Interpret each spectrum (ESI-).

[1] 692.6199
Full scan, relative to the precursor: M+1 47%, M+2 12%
237.222 ... 4.54 = C16H29O-; 263.238 ... 4.79 = C18H31O-; 301.242 ... 2.64; 347.332 ... 3.15; 364.358 ... 3.90; 365.341 ... 2.64; 390.374 ... 14.61 = C26H48NO-; 406.369 ... 2.35; 614.589 ... 4.67 = C41H76NO2- (C2H6O3 lost); 616.606 ... 6.71; 646.615 ... 100.00 = C42H80NO3- (CH2O2 lost)
Call: Ion formula C43H82NO5-; adduct and structure open. Likely class: Sphingolipids. It comes off at 13.3 min. CE 25.

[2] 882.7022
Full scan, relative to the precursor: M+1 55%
89.023 ... 17.97 = C3H5O3-; 101.024 ... 26.81 = C4H5O3-; 113.023 ... 13.66 = C5H5O3-; 138.154 ... 6.65; 161.045 ... 7.33 = C6H9O5-; 179.055 ... 9.76 = C6H11O6-; 190.224 ... 6.28; 301.206 ... 10.11; 301.244 ... 14.99; 329.936 ... 7.10; 347.225 ... 7.62; 674.645 ... 19.27 = C44H84NO3-; 797.475 ... 7.84; 836.698 ... 100.00 = C50H94NO8- (CH2O2 lost)
Call: Ion formula C51H96NO10-; adduct and structure open. Likely class: Sphingolipids. It comes off at 13.3 min. CE 25.

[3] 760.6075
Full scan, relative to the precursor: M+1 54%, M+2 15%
112.985 ... 100.00 = C2F3O2-
Call: Lipid Cer 42:2;O2 (C42H81NO3, [M+CF3COO]-); chains and positions are not fixed. This ion alone may not settle the call. It comes off at 13.3 min. CE 25.

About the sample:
Species: Mus musculus
MS platform: Thermo Q Exactive Plus Orbitrap
Preparation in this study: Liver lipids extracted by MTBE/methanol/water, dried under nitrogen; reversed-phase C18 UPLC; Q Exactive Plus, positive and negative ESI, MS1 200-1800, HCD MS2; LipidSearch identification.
Sample: material: liver; genotype: wild type; time: 3 h NAC; method: negative mode, reversed phase C18; treatment: 24 h fasting then N-acetylcysteine
Dataset: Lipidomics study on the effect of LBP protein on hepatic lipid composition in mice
